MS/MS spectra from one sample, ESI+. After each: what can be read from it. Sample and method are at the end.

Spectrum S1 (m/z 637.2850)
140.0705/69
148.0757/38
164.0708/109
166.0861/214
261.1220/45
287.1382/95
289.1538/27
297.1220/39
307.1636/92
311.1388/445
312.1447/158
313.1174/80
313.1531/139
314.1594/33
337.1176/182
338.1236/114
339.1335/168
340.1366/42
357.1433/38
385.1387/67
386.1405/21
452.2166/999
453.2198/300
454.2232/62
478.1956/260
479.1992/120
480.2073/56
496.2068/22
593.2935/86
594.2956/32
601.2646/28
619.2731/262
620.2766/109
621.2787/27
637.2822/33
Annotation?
C33H41N4O9+; most likely C33H40N4O9 as [M+H]+. No structure assigned. (p = 0.94). RT 207 s.
Structure candidates for C33H40N4O9 [M+H]+, most likely first: CC1=C(CCC(=O)O)C(=Cc2[nH]c(CC3NC(=O)C(C(O)CO)=C3C)c(C)c2CCC(=O)O)N=C1C=C1NC(=O)C(C)=C1CCO (in silico): 0.06 | Cc1c(C=O)[nH]c(Cc2[nH]c3c(c2C)C(=O)C(C(=O)O)C3c2[nH]c(CC3NC(=O)C(CO)C3C)c(C)c2CCC(=O)O)c1CCO (in silico): 0.04 | something else: 0.90
Peak assignments: m/z 140.0705 C7H10NO2+ | m/z 164.0708 C9H10NO2+ | m/z 166.0861 C9H12NO2+ | m/z 311.1388 C18H19N2O3+ | m/z 338.1236 C16H20NO7+ | m/z 637.2822 C33H41N4O9+ (precursor)

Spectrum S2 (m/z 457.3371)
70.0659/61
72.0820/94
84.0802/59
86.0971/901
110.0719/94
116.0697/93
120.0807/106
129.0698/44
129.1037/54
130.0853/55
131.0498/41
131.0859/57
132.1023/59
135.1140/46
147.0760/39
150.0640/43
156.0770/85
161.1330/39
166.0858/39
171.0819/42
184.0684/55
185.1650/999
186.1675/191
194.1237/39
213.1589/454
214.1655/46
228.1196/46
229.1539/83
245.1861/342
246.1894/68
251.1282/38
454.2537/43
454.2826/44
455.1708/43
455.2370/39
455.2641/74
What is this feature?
C23H45N4O5+; most likely C23H44N4O5 as [M+H]+. No structure assigned. (p = 0.94). RT 223 s.
Peak assignments: m/z 70.0659 C4H8N+ | m/z 72.0820 C4H10N+ | m/z 84.0802 C5H10N+ | m/z 86.0971 C5H12N+ | m/z 110.0719 C5H8N3+ | m/z 120.0807 C8H10N+ | m/z 129.0698 C10H9+ | m/z 129.1037 C6H13N2O+ | m/z 131.0498 C9H7O+ | m/z 131.0859 C10H11+ | m/z 132.1023 C6H14NO2+ | m/z 135.1140 C5H15N2O2+ | m/z 156.0770 C6H10N3O2+ | m/z 171.0819 C12H11O+ | m/z 185.1650 C10H21N2O+ | m/z 213.1589 C11H21N2O2+ | m/z 229.1539 C11H21N2O3+ | m/z 245.1861 C12H25N2O3+

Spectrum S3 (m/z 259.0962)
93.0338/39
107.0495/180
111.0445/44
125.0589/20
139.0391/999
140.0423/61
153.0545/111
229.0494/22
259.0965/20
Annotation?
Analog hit: Afzelechin | Oc1ccc(C2Oc3cc(O)cc(O)c3CC2O)cc1 | [M+H]+ | delta -15.9949 | -O. Likely C15H14O4, observed as [M+H]+. The formula is firmer than the structure. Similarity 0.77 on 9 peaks. RT 225 s.
Peak assignments: m/z 93.0338 C6H5O+ (loss of C9H10O3) | m/z 107.0495 C7H7O+ (loss of C8H8O3) | m/z 111.0445 C6H7O2+ (loss of C9H8O2) | m/z 139.0391 C7H7O3+ (loss of C8H8O) | m/z 153.0545 C8H9O3+ (loss of C7H6O) | m/z 259.0965 C15H15O4+ (precursor)

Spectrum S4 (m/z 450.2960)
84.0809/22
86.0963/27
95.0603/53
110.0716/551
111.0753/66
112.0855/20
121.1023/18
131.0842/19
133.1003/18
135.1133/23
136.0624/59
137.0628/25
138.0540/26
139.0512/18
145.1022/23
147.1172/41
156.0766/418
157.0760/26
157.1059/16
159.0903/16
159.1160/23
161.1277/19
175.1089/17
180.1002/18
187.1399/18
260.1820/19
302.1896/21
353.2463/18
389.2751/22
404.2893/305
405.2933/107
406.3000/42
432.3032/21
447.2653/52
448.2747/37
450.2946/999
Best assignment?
C24H40N3O5+; most likely C24H39N3O5 as [M+H]+. No structure assigned. Likely class: Carboxylic acids and derivatives. (p = 0.77). RT 250 s.
Peak assignments: m/z 84.0809 C5H10N+ | m/z 86.0963 C5H12N+ | m/z 95.0603 C5H7N2+ | m/z 110.0716 C5H8N3+ | m/z 135.1133 C5H15N2O2+ | m/z 136.0624 C7H8N2O+• | m/z 145.1022 C11H13+ | m/z 147.1172 C11H15+ | m/z 156.0766 C6H10N3O2+ | m/z 157.0760 C10H9N2+ | m/z 404.2893 C23H38N3O3+ (loss of CH2O2) | m/z 450.2946 C24H40N3O5+ (precursor)

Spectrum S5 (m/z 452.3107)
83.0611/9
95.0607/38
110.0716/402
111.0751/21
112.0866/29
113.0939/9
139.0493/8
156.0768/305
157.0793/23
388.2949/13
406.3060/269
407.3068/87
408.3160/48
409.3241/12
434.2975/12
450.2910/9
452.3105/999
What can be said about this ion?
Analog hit: FA 18:2 amide of histidine | [M+H]+ | delta +34.0055 | +H2O2. So [M+H]+ of C24H41N3O5. Suggests two hydroxyls across a double bond. The scaffold is a hypothesis. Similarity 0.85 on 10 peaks. RT 256 s.
Peak assignments: m/z 83.0611 C4H7N2+ | m/z 95.0607 C5H7N2+ | m/z 110.0716 C5H8N3+ | m/z 112.0866 C5H10N3+ | m/z 156.0768 C6H10N3O2+ | m/z 406.3060 C23H40N3O3+ (loss of CH2O2) | m/z 452.3105 C24H42N3O5+ (precursor)

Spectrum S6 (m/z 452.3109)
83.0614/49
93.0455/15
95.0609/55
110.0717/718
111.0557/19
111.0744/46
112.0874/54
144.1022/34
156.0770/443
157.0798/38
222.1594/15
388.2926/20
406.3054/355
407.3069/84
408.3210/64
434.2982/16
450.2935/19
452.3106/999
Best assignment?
Level 3: related to FA 18:2 amide of histidine, with +H2O2 (+34.0055 Da). Likely C24H41N3O5, observed as [M+H]+. Most simply two hydroxyls across a double bond, position undetermined. The link is tentative. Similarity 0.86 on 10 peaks. RT 258 s.
Peak assignments: m/z 83.0614 C4H7N2+ | m/z 93.0455 C5H5N2+ | m/z 95.0609 C5H7N2+ | m/z 110.0717 C5H8N3+ | m/z 112.0874 C5H10N3+ | m/z 156.0770 C6H10N3O2+ | m/z 406.3054 C23H40N3O3+ (loss of CH2O2) | m/z 452.3106 C24H42N3O5+ (precursor)

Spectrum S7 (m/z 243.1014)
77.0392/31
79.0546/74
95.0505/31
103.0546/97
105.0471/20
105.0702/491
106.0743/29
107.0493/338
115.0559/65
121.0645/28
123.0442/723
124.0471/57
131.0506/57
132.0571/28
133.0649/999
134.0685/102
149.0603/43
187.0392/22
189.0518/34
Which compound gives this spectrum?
[M+H]+, C15H14O3, c1cc2c(cc1O)OCC(c1ccc(O)cc1)C2, Equol [level 2] Isomers are not excluded. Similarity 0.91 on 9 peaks. RT 261 s.
Peak assignments: m/z 79.0546 C6H7+ (loss of C9H8O3) | m/z 95.0505 C6H7O+ (piece *c1ccc(O)cc1) | m/z 103.0546 C8H7+ (loss of C7H8O3) | m/z 105.0702 C8H9+ (loss of C7H6O3) | m/z 107.0493 C7H7O+ hydroxybenzyl | m/z 123.0442 C7H7O2+ (loss of C8H8O) | m/z 133.0649 C9H9O+ (loss of C6H6O2) | m/z 149.0603 C9H9O2+ (piece *C1COc2cc(O)ccc2C1)

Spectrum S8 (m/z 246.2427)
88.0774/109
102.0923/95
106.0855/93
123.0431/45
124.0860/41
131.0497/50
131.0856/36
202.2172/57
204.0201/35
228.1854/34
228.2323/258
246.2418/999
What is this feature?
Composition C14H32NO2+; not identified further. (p = 1.00). RT 271 s.
Peak assignments: m/z 202.2172 C12H28NO+ (loss of C2H4O) | m/z 228.2323 C14H30NO+ (loss of H2O) | m/z 246.2418 C14H32NO2+ (precursor)

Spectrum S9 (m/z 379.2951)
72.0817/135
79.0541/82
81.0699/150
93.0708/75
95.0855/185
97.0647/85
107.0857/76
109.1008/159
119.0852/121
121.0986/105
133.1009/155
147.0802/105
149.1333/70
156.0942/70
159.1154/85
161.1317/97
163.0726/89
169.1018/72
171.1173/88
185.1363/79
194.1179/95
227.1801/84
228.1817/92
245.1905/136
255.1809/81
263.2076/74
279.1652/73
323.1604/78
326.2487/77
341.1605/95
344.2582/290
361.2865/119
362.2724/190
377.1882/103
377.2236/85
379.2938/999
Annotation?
Composition C22H39N2O3+; not identified further. (p = 0.94). RT 283 s.
Peak assignments: m/z 72.0817 C4H10N+ | m/z 79.0541 C6H7+ | m/z 81.0699 C6H9+ | m/z 93.0708 C7H9+ | m/z 95.0855 C7H11+ | m/z 97.0647 C6H9O+ | m/z 107.0857 C8H11+ | m/z 109.1008 C8H13+ | m/z 119.0852 C9H11+ | m/z 121.0986 C4H13N2O2+ | m/z 133.1009 C10H13+ | m/z 147.0802 C10H11O+ | m/z 149.1333 C11H17+ | m/z 156.0942 C12H12+• | m/z 169.1018 C13H13+ | m/z 171.1173 C13H15+ | m/z 194.1179 C11H16NO2+ (loss of C11H23NO) | m/z 245.1905 C17H25O+ (loss of C5H14N2O2) | m/z 326.2487 C22H32NO+ (loss of 2 H2O + NH3) | m/z 344.2582 C22H34NO2+ (loss of H2O + NH3) | m/z 361.2865 C22H37N2O2+ (loss of H2O) | m/z 362.2724 C22H36NO3+ (loss of NH3) | m/z 379.2938 C22H39N2O3+ (precursor)

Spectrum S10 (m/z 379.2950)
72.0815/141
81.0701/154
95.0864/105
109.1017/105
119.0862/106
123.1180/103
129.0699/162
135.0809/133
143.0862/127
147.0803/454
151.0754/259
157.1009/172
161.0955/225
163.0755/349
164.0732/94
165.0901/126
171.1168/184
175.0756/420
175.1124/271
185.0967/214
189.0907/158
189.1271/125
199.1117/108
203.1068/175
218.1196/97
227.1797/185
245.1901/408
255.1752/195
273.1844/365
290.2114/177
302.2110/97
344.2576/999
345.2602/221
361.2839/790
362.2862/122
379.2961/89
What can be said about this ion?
Tentative composition C22H39N2O3+. (p = 0.54). RT 287 s.
Peak assignments: m/z 72.0815 C4H10N+ | m/z 81.0701 C6H9+ | m/z 95.0864 C7H11+ | m/z 109.1017 C8H13+ | m/z 119.0862 C9H11+ | m/z 123.1180 C9H15+ | m/z 129.0699 C10H9+ | m/z 135.0809 C9H11O+ | m/z 143.0862 C11H11+ | m/z 147.0803 C10H11O+ | m/z 151.0754 C9H11O2+ | m/z 157.1009 C12H13+ | m/z 161.0955 C11H13O+ | m/z 163.0755 C10H11O2+ | m/z 171.1168 C13H15+ | m/z 175.0756 C11H11O2+ | m/z 175.1124 C12H15O+ | m/z 185.0967 C13H13O+ (loss of C9H26N2O2) | m/z 189.0907 C12H13O2+ (loss of C10H26N2O) | m/z 189.1271 C13H17O+ (loss of C9H22N2O2) | m/z 199.1117 C14H15O+ (loss of C8H24N2O2) | m/z 203.1068 C13H15O2+ (loss of C9H24N2O) | m/z 245.1901 C17H25O+ (loss of C5H14N2O2) | m/z 290.2114 C18H28NO2+ (loss of C4H11NO) | m/z 302.2110 C19H28NO2+ (loss of C3H11NO) | m/z 344.2576 C22H34NO2+ (loss of H2O + NH3) | m/z 361.2839 C22H37N2O2+ (loss of H2O) | m/z 379.2961 C22H39N2O3+ (precursor)

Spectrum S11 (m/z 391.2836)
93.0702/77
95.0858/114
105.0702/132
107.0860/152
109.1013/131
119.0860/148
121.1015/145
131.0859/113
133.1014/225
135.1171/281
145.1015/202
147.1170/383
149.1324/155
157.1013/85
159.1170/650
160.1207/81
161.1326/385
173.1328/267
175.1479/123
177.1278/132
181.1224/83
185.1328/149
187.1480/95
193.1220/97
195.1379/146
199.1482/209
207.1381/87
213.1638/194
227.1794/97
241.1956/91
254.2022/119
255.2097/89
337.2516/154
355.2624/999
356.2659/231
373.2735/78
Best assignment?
C24H39O4+; most likely C24H38O4 as [M+H]+. No structure assigned. (p = 0.81). RT 288 s.
Structure candidates, most likely first: CC(CCC(=O)O)C1CCC2C3CC(=O)C4CC(O)CCC4(C)C3CCC12C as [M+H]+: 0.16 | 3beta,7beta-Dihydroxychol-5-en-24-oic Acid, CC(CCC(=O)O)C1CCC2C3C(O)C=C4CC(O)CCC4(C)C3CCC12C as [M+H]+: 0.06 | Muricholic acid, CC(CCC(=O)O)C1CCC2C3C(O)C(O)C4CC(O)CCC4(C)C3CCC12C as [M+H-H2O]+: 0.04 | 12alpha-hydroxy-3-oxo-5beta-cholan-24-oate, CC(CCC(=O)O)C1CCC2C3CCC4CC(=O)CCC4(C)C3CC(O)C12C as [M+H]+: 0.04 | something else: 0.70
Peak assignments: m/z 93.0702 C7H9+ | m/z 95.0858 C7H11+ | m/z 105.0702 C8H9+ | m/z 107.0860 C8H11+ | m/z 109.1013 C8H13+ | m/z 119.0860 C9H11+ | m/z 121.1015 C9H13+ | m/z 131.0859 C10H11+ | m/z 133.1014 C10H13+ | m/z 135.1171 C10H15+ | m/z 145.1015 C11H13+ | m/z 147.1170 C11H15+ | m/z 149.1324 C11H17+ | m/z 157.1013 C12H13+ | m/z 159.1170 C12H15+ | m/z 161.1326 C12H17+ | m/z 173.1328 C13H17+ | m/z 175.1479 C13H19+ | m/z 177.1278 C12H17O+ | m/z 181.1224 C11H17O2+ | m/z 185.1328 C14H17+ | m/z 187.1480 C14H19+ | m/z 193.1220 C12H17O2+ (loss of C12H22O2) | m/z 195.1379 C12H19O2+ (loss of C12H20O2) | m/z 199.1482 C15H19+ (loss of C9H20O4) | m/z 207.1381 C13H19O2+ (loss of C11H20O2) | m/z 213.1638 C16H21+ (loss of C8H18O4) | m/z 227.1794 C17H23+ (loss of C7H16O4) | m/z 241.1956 C18H25+ (loss of C6H14O4) | m/z 254.2022 C19H26+• | m/z 255.2097 C19H27+ (loss of C5H12O4) | m/z 337.2516 C24H33O+ (loss of 3 H2O) | m/z 355.2624 C24H35O2+ (loss of 2 H2O) | m/z 373.2735 C24H37O3+ (loss of H2O)

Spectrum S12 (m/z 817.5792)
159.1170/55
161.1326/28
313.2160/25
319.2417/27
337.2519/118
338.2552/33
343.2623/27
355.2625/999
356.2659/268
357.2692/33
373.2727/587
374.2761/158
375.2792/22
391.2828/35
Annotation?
Tentative composition C48H81O10+. (p = 0.72). RT 289 s.
Structure candidates for C24H40O5 [2M+H]+, most likely first: cholic acid, CC(CCC(=O)O)C1CCC2C3C(O)CC4CC(O)CCC4(C)C3CC(O)C12C: 0.30 | something else: 0.70
Peak assignments: m/z 159.1170 C12H15+ | m/z 337.2519 C24H33O+ | m/z 355.2625 C24H35O2+ | m/z 373.2727 C24H37O3+

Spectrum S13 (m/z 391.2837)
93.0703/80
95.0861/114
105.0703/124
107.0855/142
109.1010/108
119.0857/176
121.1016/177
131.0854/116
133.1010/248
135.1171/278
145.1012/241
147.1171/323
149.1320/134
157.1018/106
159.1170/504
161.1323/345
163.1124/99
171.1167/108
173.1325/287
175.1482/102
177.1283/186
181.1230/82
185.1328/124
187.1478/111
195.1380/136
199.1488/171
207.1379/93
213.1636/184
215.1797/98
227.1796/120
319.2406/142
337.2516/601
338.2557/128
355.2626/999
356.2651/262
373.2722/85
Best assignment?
C24H39O4+; most likely C24H38O4 as [M+H]+. No structure assigned. Likely class: Steroids and steroid derivatives. (p = 0.81). RT 289 s.
Structure candidates, most likely first: CC(CCC(=O)O)C1CCC2C3CC(=O)C4CC(O)CCC4(C)C3CCC12C as [M+H]+: 0.16 | 3beta,7beta-Dihydroxychol-5-en-24-oic Acid, CC(CCC(=O)O)C1CCC2C3C(O)C=C4CC(O)CCC4(C)C3CCC12C as [M+H]+: 0.06 | Muricholic acid, CC(CCC(=O)O)C1CCC2C3C(O)C(O)C4CC(O)CCC4(C)C3CCC12C as [M+H-H2O]+: 0.04 | 12alpha-hydroxy-3-oxo-5beta-cholan-24-oate, CC(CCC(=O)O)C1CCC2C3CCC4CC(=O)CCC4(C)C3CC(O)C12C as [M+H]+: 0.04 | something else: 0.70
Peak assignments: m/z 93.0703 C7H9+ | m/z 95.0861 C7H11+ | m/z 105.0703 C8H9+ | m/z 107.0855 C8H11+ | m/z 109.1010 C8H13+ | m/z 119.0857 C9H11+ | m/z 121.1016 C9H13+ | m/z 131.0854 C10H11+ | m/z 133.1010 C10H13+ | m/z 135.1171 C10H15+ | m/z 145.1012 C11H13+ | m/z 147.1171 C11H15+ | m/z 149.1320 C11H17+ | m/z 157.1018 C12H13+ | m/z 159.1170 C12H15+ | m/z 161.1323 C12H17+ | m/z 163.1124 C11H15O+ | m/z 171.1167 C13H15+ | m/z 173.1325 C13H17+ | m/z 175.1482 C13H19+ | m/z 177.1283 C12H17O+ | m/z 181.1230 C11H17O2+ | m/z 185.1328 C14H17+ | m/z 187.1478 C14H19+ | m/z 195.1380 C12H19O2+ (loss of C12H20O2) | m/z 199.1488 C15H19+ (loss of C9H20O4) | m/z 207.1379 C13H19O2+ (loss of C11H20O2) | m/z 213.1636 C16H21+ (loss of C8H18O4) | m/z 215.1797 C16H23+ (loss of C8H16O4) | m/z 227.1796 C17H23+ (loss of C7H16O4) | m/z 319.2406 C24H31+ (loss of H8O4) | m/z 337.2516 C24H33O+ (loss of 3 H2O) | m/z 355.2626 C24H35O2+ (loss of 2 H2O) | m/z 373.2722 C24H37O3+ (loss of H2O)

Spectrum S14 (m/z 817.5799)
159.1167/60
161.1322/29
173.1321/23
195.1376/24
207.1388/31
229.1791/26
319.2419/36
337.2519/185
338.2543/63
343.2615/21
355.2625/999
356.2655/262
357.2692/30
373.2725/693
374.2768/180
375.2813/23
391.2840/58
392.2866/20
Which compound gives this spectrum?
Composition C48H81O10+; not identified further. (p = 1.00). RT 290 s.
Structure candidates for C24H40O5 [2M+H]+, most likely first: cholic acid, CC(CCC(=O)O)C1CCC2C3C(O)CC4CC(O)CCC4(C)C3CC(O)C12C: 0.30 | something else: 0.70
Peak assignments: m/z 159.1167 C12H15+ | m/z 337.2519 C24H33O+ | m/z 355.2625 C24H35O2+ | m/z 373.2725 C24H37O3+ | m/z 391.2840 C24H39O4+

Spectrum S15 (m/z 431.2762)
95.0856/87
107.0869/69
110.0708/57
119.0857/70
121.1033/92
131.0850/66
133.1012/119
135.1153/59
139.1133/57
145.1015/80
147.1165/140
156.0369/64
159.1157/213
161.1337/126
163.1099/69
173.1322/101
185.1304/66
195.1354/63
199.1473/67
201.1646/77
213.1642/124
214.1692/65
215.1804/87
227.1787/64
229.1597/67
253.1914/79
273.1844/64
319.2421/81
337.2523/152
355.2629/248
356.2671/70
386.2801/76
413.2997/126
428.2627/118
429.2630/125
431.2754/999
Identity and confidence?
Tentative composition C24H40NaO5+. (p = 0.76). RT 291 s.
Peak assignments: m/z 95.0856 C7H11+ | m/z 107.0869 C8H11+ | m/z 119.0857 C9H11+ | m/z 131.0850 C10H11+ | m/z 133.1012 C10H13+ | m/z 139.1133 C9H15O+ | m/z 145.1015 C11H13+ | m/z 147.1165 C11H15+ | m/z 161.1337 C12H17+ | m/z 163.1099 C9H16NaO+ | m/z 173.1322 C13H17+ | m/z 195.1354 C10H20NaO2+ | m/z 201.1646 C15H21+ | m/z 213.1642 C16H21+ | m/z 215.1804 C16H23+ | m/z 229.1597 C16H21O+ | m/z 386.2801 C23H39NaO3+• | m/z 431.2754 C24H40NaO5+ (precursor)

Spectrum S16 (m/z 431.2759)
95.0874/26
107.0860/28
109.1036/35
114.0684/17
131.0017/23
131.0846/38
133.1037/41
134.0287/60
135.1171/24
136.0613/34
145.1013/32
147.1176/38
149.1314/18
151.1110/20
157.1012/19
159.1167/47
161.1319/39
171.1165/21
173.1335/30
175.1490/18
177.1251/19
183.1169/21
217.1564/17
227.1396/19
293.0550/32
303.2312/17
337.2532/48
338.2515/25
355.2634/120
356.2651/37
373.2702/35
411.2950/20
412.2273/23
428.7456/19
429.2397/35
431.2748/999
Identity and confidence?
Composition C24H40NaO5+; not identified further. (p = 0.97). RT 299 s.
Peak assignments: m/z 107.0860 C8H11+ | m/z 135.1171 C10H15+ | m/z 145.1013 C11H13+ | m/z 147.1176 C11H15+ | m/z 157.1012 C12H13+ | m/z 159.1167 C12H15+ | m/z 161.1319 C12H17+ | m/z 171.1165 C13H15+ | m/z 173.1335 C13H17+ | m/z 175.1490 C13H19+ | m/z 177.1251 C10H18NaO+ | m/z 183.1169 C14H15+ | m/z 217.1564 C13H22NaO+ | m/z 227.1396 C14H20NaO+ | m/z 373.2702 C22H38NaO3+ (loss of C2H2O2) | m/z 431.2748 C24H40NaO5+ (precursor)

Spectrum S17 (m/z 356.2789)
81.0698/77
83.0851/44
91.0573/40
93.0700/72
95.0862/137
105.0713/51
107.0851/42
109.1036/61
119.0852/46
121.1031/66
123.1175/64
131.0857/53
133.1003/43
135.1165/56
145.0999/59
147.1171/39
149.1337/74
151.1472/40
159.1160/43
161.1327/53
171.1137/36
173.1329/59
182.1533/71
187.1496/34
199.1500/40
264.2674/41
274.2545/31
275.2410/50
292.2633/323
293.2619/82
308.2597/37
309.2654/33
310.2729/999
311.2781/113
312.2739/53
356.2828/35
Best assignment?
C20H38NO4+; most likely C20H37NO4 as [M+H]+. No structure assigned. (p = 0.92). RT 303 s.
Structure candidates for C20H37NO4 [M+H]+, most likely first: NC(CCCCCCCCC=CCCCCCCCC(=O)O)C(=O)O (in silico): 0.15 | 18-(carboxymethylamino)octadec-9-enoic acid, O=C(O)CCCCCCCC=CCCCCCCCCNCC(=O)O: 0.11 | something else: 0.74
Peak assignments: m/z 81.0698 C6H9+ | m/z 83.0851 C6H11+ | m/z 93.0700 C7H9+ | m/z 95.0862 C7H11+ | m/z 105.0713 C8H9+ | m/z 107.0851 C8H11+ | m/z 119.0852 C9H11+ | m/z 123.1175 C9H15+ | m/z 131.0857 C10H11+ | m/z 135.1165 C10H15+ | m/z 149.1337 C11H17+ | m/z 161.1327 C12H17+ (loss of C8H21NO4) | m/z 173.1329 C13H17+ (loss of C7H21NO4) | m/z 182.1533 C11H20NO+ (loss of C9H18O3) | m/z 264.2674 C18H34N+ (loss of C2H4O4) | m/z 292.2633 C19H34NO+ (loss of CH2O2 + H2O) | m/z 310.2729 C19H36NO2+ (loss of CH2O2) | m/z 356.2828 C20H38NO4+ (precursor)

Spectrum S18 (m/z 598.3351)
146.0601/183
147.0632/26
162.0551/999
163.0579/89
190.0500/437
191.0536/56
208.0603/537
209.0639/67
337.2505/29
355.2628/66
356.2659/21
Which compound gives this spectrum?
Not annotated. RT 326 s.

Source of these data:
Species: Mus musculus
Acquired on: maXis
Run details: material: feces; sex: male; time: day 10; health: healthy; treatment: Salmonella infection; method: C18 reverse phase, positive ESI, Bruker maXis Impact; extract: 50% methanol
Project: SEED - Mouse Fecal Samples
Keywords: mouse, fecal, CMI, SEED
